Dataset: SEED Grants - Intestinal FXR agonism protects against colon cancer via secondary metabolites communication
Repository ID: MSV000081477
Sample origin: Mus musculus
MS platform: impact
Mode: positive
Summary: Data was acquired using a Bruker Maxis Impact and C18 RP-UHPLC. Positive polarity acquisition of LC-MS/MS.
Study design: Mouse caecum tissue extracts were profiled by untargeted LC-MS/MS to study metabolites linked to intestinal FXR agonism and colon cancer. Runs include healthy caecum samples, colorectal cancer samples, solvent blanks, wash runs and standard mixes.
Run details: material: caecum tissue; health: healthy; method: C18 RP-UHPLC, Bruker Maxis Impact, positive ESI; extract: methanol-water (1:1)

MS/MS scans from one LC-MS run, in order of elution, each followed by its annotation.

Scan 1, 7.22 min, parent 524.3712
m_z = 104.107 | height = 162 | id = C5H14NO+ / m_z = 125.001 | height = 23 / m_z = 184.073 | height = 999 | id = C5H15NO4P+ /
m_z = 185.076 | height = 45 / m_z = 258.111 | height = 27 / m_z = 341.306 | height = 184 | id = C24H39N+• /
m_z = 342.310 | height = 26 / m_z = 506.359 | height = 38 / m_z = 524.372 | height = 88 | id = C26H55NO7P+ precursor
Assignment: Level 3: LPC 18:0 | C26H54NO7P | [M+H]+.

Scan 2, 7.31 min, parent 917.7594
m_z = 149.133 | height = 44 | id = C11H17+ / m_z = 161.132 | height = 44 | id = C12H17+ / m_z = 163.148 | height = 67 | id = C12H19+ /
m_z = 175.149 | height = 63 / m_z = 177.163 | height = 53 | id = C13H21+ / m_z = 189.164 | height = 120 | id = C14H21+ /
m_z = 191.180 | height = 51 | id = C14H23+ / m_z = 193.160 | height = 49 / m_z = 195.174 | height = 69 | id = C13H23O+ /
m_z = 201.164 | height = 58 | id = C15H21+ / m_z = 203.180 | height = 169 | id = C15H23+ / m_z = 204.183 | height = 38 /
m_z = 207.174 | height = 82 | id = C14H23O+ / m_z = 215.179 | height = 103 | id = C16H23+ / m_z = 217.196 | height = 150 /
m_z = 219.175 | height = 110 / m_z = 221.190 | height = 138 | id = C15H25O+ / m_z = 222.194 | height = 32 /
m_z = 229.194 | height = 47 | id = C17H25+ / m_z = 233.191 | height = 96 / m_z = 245.193 | height = 31 /
m_z = 247.206 | height = 146 | id = C17H27O+ / m_z = 257.226 | height = 31 / m_z = 271.244 | height = 29 /
m_z = 275.238 | height = 49 / m_z = 365.319 | height = 32 / m_z = 383.329 | height = 80 | id = C27H43O+ /
m_z = 405.353 | height = 72 / m_z = 406.354 | height = 28 / m_z = 411.364 | height = 49 /
m_z = 423.362 | height = 759 | id = C30H47O+ / m_z = 424.364 | height = 226 / m_z = 425.369 | height = 45 /
m_z = 441.372 | height = 999 | id = C30H49O2+ / m_z = 442.376 | height = 342 / m_z = 443.379 | height = 36
Assignment: Ion formula C60H101O6+; adduct and structure open. Likely class: Prenol lipids. (p = 0.97)

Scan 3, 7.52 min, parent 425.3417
m_z = 95.087 | height = 202 / m_z = 105.069 | height = 277 | id = C8H9+ / m_z = 107.086 | height = 199 | id = C8H11+ /
m_z = 109.102 | height = 269 / m_z = 111.081 | height = 251 | id = C7H11O+ / m_z = 119.087 | height = 490 /
m_z = 121.101 | height = 777 | id = C9H13+ / m_z = 131.086 | height = 222 / m_z = 133.102 | height = 549 /
m_z = 135.116 | height = 622 | id = C10H15+ / m_z = 137.096 | height = 300 | id = C9H13O+ / m_z = 145.103 | height = 677 /
m_z = 147.115 | height = 446 | id = C11H15+ / m_z = 149.133 | height = 500 / m_z = 159.117 | height = 999 | id = C12H15+ /
m_z = 161.133 | height = 587 / m_z = 163.111 | height = 289 | id = C11H15O+ / m_z = 163.147 | height = 249 | id = C12H19+ /
m_z = 173.132 | height = 403 | id = C13H17+ / m_z = 175.147 | height = 500 | id = C13H19+ / m_z = 177.164 | height = 422 | id = C13H21+ /
m_z = 185.134 | height = 223 / m_z = 187.152 | height = 519 / m_z = 189.163 | height = 352 | id = C14H21+ /
m_z = 191.141 | height = 358 / m_z = 199.148 | height = 412 | id = C15H19+ / m_z = 201.164 | height = 957 | id = C15H21+ /
m_z = 203.179 | height = 490 | id = C15H23+ / m_z = 205.159 | height = 589 | id = C14H21O+ / m_z = 215.181 | height = 441 /
m_z = 219.173 | height = 577 | id = C15H23O+ / m_z = 233.189 | height = 338 | id = C16H25O+ / m_z = 313.257 | height = 205 /
m_z = 407.331 | height = 915 | id = C29H43O+ (H2O lost) / m_z = 408.333 | height = 187 / m_z = 425.343 | height = 224 | id = C29H45O2+ precursor
Assignment: Ion formula C29H45O2+; adduct and structure open. (p = 1.00)

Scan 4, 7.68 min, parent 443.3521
m_z = 81.067 | height = 47 / m_z = 95.085 | height = 120 | id = C7H11+ / m_z = 107.089 | height = 58 /
m_z = 108.090 | height = 55 / m_z = 121.101 | height = 172 | id = C9H13+ / m_z = 133.102 | height = 75 /
m_z = 135.116 | height = 57 | id = C10H15+ / m_z = 145.094 | height = 52 / m_z = 147.118 | height = 71 /
m_z = 149.095 | height = 74 | id = C10H13O+ / m_z = 149.130 | height = 114 / m_z = 151.075 | height = 999 | id = C9H11O2+ /
m_z = 152.079 | height = 100 / m_z = 152.114 | height = 49 / m_z = 161.138 | height = 51 /
m_z = 163.147 | height = 67 | id = C12H19+ / m_z = 165.053 | height = 77 | id = C9H9O3+ / m_z = 165.092 | height = 46 /
m_z = 175.078 | height = 78 / m_z = 175.148 | height = 119 | id = C13H19+ / m_z = 177.166 | height = 90 /
m_z = 187.149 | height = 43 / m_z = 189.163 | height = 266 | id = C14H21+ / m_z = 191.108 | height = 173 /
m_z = 197.131 | height = 46 / m_z = 202.099 | height = 47 / m_z = 203.106 | height = 72 | id = C13H15O2+ /
m_z = 203.180 | height = 89 | id = C15H23+ / m_z = 215.179 | height = 61 | id = C16H23+ / m_z = 237.177 | height = 53 /
m_z = 269.227 | height = 45 / m_z = 397.342 | height = 68 / m_z = 398.353 | height = 55 /
m_z = 407.289 | height = 51 / m_z = 407.333 | height = 48 / m_z = 425.339 | height = 45 | id = C29H45O2+ (H2O lost)
Assignment: Ion formula C29H47O3+; adduct and structure open. (p = 0.98)
